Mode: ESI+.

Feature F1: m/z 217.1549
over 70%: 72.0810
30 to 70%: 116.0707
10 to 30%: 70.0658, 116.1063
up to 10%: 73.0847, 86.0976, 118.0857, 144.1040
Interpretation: Likely formula C10H20N2O3 ([M+H]+, ion C10H21N2O3+). Class: Carboxylic acids and derivatives. (p = 0.97). RT = 0.5 min.
Candidates for C10H20N2O3 [M+H]+, with the chance of each: Valylvaline, CC(C)C(N)C(=O)NC(C(=O)O)C(C)C 0.16 | other 0.84
Peak assignments: m/z 116.1063 C6H14NO+ | m/z 116.0707 C5H10NO2+ | m/z 72.0810 C4H10N+ | m/z 70.0658 C4H8N+

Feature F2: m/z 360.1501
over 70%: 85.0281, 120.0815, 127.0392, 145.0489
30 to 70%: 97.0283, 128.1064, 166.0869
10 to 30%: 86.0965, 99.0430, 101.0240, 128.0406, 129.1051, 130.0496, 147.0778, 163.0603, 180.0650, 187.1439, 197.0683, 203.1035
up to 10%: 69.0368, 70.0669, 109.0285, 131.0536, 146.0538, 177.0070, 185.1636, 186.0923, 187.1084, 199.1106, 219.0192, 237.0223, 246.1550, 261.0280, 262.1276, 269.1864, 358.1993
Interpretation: Ion formula C12H26NO11+; adduct and structure open. (p = 1.00). RT = 0.5 min.
Peak assignments: m/z 197.0683 C9H11NO4+• | m/z 180.0650 C9H10NO3+ | m/z 166.0869 C9H12NO2+ | m/z 163.0603 C6H11O5+ | m/z 145.0489 C6H9O4+ | m/z 127.0392 C6H7O3+ | m/z 109.0285 C6H5O2+ | m/z 101.0240 C4H5O3+ | m/z 97.0283 C5H5O2+ | m/z 85.0281 C4H5O2+

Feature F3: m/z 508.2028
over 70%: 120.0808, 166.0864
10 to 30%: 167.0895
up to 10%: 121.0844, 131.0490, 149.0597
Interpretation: Unassigned. RT = 0.5 min

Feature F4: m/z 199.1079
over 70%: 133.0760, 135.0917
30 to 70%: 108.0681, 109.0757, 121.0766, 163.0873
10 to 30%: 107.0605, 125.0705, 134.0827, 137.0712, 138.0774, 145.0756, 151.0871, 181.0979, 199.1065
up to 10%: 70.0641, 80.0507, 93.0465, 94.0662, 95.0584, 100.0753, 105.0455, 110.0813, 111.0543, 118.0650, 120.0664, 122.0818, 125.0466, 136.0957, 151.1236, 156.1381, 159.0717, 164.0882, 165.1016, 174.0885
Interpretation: Likely formula C9H14N2O3 ([M+H]+, ion C9H15N2O3+). Class: Diazines. (p = 0.99). RT = 0.5 min.
Candidates for C9H14N2O3 [M+H]+, with the chance of each: 2-Methyl-3-(2',3',4'-trihydroxybutyl)pyrazine, Cc1nccnc1CC(O)C(O)CO 0.36 | 4-(6-methylpyrazin-2-yl)butane-1,2,3-triol, Cc1cncc(CC(O)C(O)CO)n1 0.17 | other 0.47
Peak assignments: m/z 199.1065 precursor | m/z 181.0979 C9H13N2O2+ (H2O lost) | m/z 163.0873 C9H11N2O+ (2 H2O lost) | m/z 151.0871 C8H11N2O+ (CH4O2 lost) | m/z 145.0756 C9H9N2+ (3 H2O lost) | m/z 137.0712 C7H9N2O+ (C2H6O2 lost) | m/z 135.0917 C8H11N2+ (CH2O2 + H2O lost) | m/z 133.0760 C8H9N2+ (CH6O3 lost) | m/z 125.0705 C6H9N2O+ (C3H6O2 lost) | m/z 121.0766 C7H9N2+ (C2H6O3 lost) | m/z 120.0664 C4H10NO3+ (C5H5N lost) | m/z 118.0650 C8H8N+ (CH7NO3 lost) | m/z 109.0757 C6H9N2+ (C3H6O3 lost) | m/z 108.0681 C6H8N2+• | m/z 107.0605 C6H7N2+ (C3H8O3 lost)

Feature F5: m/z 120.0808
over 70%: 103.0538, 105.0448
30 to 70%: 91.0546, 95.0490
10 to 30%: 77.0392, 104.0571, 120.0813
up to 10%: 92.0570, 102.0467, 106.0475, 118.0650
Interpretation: Ion formula C8H10N+; adduct and structure open. (p = 1.00). RT = 0.5 min.
Peak assignments: m/z 120.0813 precursor | m/z 103.0538 C8H7+ (NH3 lost) | m/z 91.0546 C7H7+ (CH3N lost) | m/z 77.0392 C6H5+ (C2H5N lost)

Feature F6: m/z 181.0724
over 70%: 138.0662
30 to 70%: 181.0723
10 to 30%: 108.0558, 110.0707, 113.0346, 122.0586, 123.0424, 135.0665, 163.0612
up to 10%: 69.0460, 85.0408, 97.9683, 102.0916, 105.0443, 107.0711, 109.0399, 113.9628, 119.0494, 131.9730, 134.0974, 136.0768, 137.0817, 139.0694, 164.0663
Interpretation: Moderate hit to Theobromine, Cn1cnc2c1c(=O)[nH]c(=O)n2C; C7H8N4O2 as [M+H]+. The formula is firmer than the structure. Compound class: Imidazopyrimidines. RT = 0.7 min.
Peak assignments: m/z 181.0723 precursor | m/z 163.0612 C7H7N4O+ (H2O lost) | m/z 138.0662 C6H8N3O+ (HNCO lost) | m/z 137.0817 C6H9N4+ (CO2 lost) | m/z 135.0665 C6H7N4+ (CH2O2 lost) | m/z 123.0424 C5H5N3O+• | m/z 122.0586 C5H6N4+• | m/z 113.0346 C4H5N2O2+ (C3H4N2 lost) | m/z 110.0707 C5H8N3+ (C2HNO2 lost) | m/z 109.0399 C5H5N2O+ (C2H4N2O lost) | m/z 108.0558 C5H6N3+ (C2H3NO2 lost)

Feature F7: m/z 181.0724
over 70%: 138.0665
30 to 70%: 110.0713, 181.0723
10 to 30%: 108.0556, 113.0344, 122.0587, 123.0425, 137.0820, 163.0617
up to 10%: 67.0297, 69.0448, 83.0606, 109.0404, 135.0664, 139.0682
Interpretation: [M+H]+ of Theobromine (C7H8N4O2); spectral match. Cn1cnc2c1c(=O)[nH]c(=O)n2C. (Imidazopyrimidines). RT = 0.7 min.
Peak assignments: m/z 181.0723 precursor | m/z 163.0617 C7H7N4O+ (H2O lost) | m/z 138.0665 C6H8N3O+ (HNCO lost) | m/z 137.0820 C6H9N4+ (CO2 lost) | m/z 135.0664 C6H7N4+ (CH2O2 lost) | m/z 123.0425 C5H5N3O+• | m/z 122.0587 C5H6N4+• | m/z 113.0344 C4H5N2O2+ (C3H4N2 lost) | m/z 110.0713 C5H8N3+ (C2HNO2 lost) | m/z 109.0404 C5H5N2O+ (C2H4N2O lost) | m/z 108.0556 C5H6N3+ (C2H3NO2 lost) | m/z 83.0606 C4H7N2+ (C3H2N2O2 lost) | m/z 69.0448 C3H5N2+ | m/z 67.0297 C3H3N2+

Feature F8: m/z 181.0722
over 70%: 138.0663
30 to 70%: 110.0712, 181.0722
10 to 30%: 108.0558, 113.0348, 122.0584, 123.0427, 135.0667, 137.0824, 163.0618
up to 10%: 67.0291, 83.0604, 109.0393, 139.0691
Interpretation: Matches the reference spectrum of Theobromine. Formula C7H8N4O2, ion [M+H]+, structure Cn1cnc2c1c(=O)[nH]c(=O)n2C. Belongs to Imidazopyrimidines. RT = 0.7 min.
Peak assignments: m/z 181.0722 precursor | m/z 163.0618 C7H7N4O+ (H2O lost) | m/z 138.0663 C6H8N3O+ (HNCO lost) | m/z 137.0824 C6H9N4+ (CO2 lost) | m/z 135.0667 C6H7N4+ (CH2O2 lost) | m/z 123.0427 C5H5N3O+• | m/z 122.0584 C5H6N4+• | m/z 113.0348 C4H5N2O2+ (C3H4N2 lost) | m/z 110.0712 C5H8N3+ (C2HNO2 lost) | m/z 109.0393 C5H5N2O+ (C2H4N2O lost) | m/z 108.0558 C5H6N3+ (C2H3NO2 lost) | m/z 83.0604 C4H7N2+ (C3H2N2O2 lost) | m/z 67.0291 C3H3N2+

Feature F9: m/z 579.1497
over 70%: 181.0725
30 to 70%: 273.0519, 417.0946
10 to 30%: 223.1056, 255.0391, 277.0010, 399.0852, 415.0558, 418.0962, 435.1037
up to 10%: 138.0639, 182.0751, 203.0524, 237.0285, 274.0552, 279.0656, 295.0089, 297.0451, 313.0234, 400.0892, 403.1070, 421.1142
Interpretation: Unknown. RT = 0.8 min

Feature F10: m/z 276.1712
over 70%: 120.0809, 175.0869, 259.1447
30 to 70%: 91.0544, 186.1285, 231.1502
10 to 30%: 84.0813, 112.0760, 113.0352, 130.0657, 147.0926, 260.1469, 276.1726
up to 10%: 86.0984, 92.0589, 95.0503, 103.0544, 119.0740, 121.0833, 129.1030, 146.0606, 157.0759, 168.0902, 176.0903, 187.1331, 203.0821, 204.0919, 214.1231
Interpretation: Ion formula C15H22N3O2+; adduct and structure open. Class: Carboxylic acids and derivatives. (p = 1.00). RT = 0.9 min.
Candidates for C15H21N3O2 [M+H]+, with the chance of each: 3-(4-aminobutyl)-6-benzylpiperazine-2,5-dione, NCCCCC1NC(=O)C(Cc2ccccc2)NC1=O 0.41 | other 0.59
Peak assignments: m/z 276.1726 precursor | m/z 259.1447 C15H19N2O2+ (NH3 lost) | m/z 231.1502 C14H19N2O+ (CH3NO lost) | m/z 214.1231 C14H16NO+ (CH6N2O lost) | m/z 203.0821 C11H11N2O2+ (C4H11N lost) | m/z 186.1285 C13H16N+ (C2H6N2O2 lost) | m/z 175.0869 C10H11N2O+ | m/z 147.0926 C9H11N2+ | m/z 146.0606 C9H8NO+ | m/z 130.0657 C9H8N+ | m/z 129.1030 C6H13N2O+ | m/z 120.0809 C8H10N+ | m/z 113.0352 C4H5N2O2+ | m/z 112.0760 C6H10NO+ | m/z 91.0544 C7H7+ | m/z 84.0813 C5H10N+

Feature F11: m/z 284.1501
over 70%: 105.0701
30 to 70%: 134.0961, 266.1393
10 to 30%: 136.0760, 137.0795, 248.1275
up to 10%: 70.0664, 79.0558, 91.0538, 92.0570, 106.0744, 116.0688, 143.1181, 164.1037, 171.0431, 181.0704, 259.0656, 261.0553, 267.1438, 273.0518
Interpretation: Likely formula C14H21NO5 ([M+H]+, ion C14H22NO5+). (p = 0.96). RT = 0.9 min.
Peak assignments: m/z 266.1393 C14H20NO4+ (H2O lost) | m/z 248.1275 C14H18NO3+ (2 H2O lost) | m/z 136.0760 C8H10NO+ | m/z 134.0961 C9H12N+ | m/z 105.0701 C8H9+ | m/z 91.0538 C7H7+

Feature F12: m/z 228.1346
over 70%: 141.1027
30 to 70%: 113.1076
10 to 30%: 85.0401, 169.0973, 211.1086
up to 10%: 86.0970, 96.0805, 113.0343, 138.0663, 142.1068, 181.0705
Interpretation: Likely formula C10H17N3O3 ([M+H]+, ion C10H18N3O3+). Class: Carboxylic acids and derivatives. (p = 0.96). RT = 0.9 min.
Candidates for C10H17N3O3 [M+H]+, with the chance of each: Cordycedipeptide A, CCC(C)C1NC(=O)C(CC(N)=O)NC1=O 0.38 | CC(C)CC1NC(=O)C(CC(N)=O)NC1=O 0.18 | other 0.44
Peak assignments: m/z 211.1086 C10H15N2O3+ (NH3 lost) | m/z 169.0973 C8H13N2O2+ (C2H5NO lost) | m/z 141.1027 C7H13N2O+ (C3H5NO2 lost) | m/z 138.0663 C6H8N3O+ (C4H10O2 lost) | m/z 113.1076 C6H13N2+ | m/z 113.0343 C4H5N2O2+ | m/z 96.0805 C6H10N+ | m/z 86.0970 C5H12N+ | m/z 85.0401 C3H5N2O+

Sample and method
Source given for the study: food metagenome
MS platform: maXis
Preparation in this study: Foods extracted in ethanol; C18 reversed-phase UHPLC on a Bruker maXis Impact, positive polarity LC-MS/MS.
Extract: ethanol
Material: food
Method: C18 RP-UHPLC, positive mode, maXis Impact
Dose: 1x dilution
Study: FOOD Project - Plate 1
MassIVE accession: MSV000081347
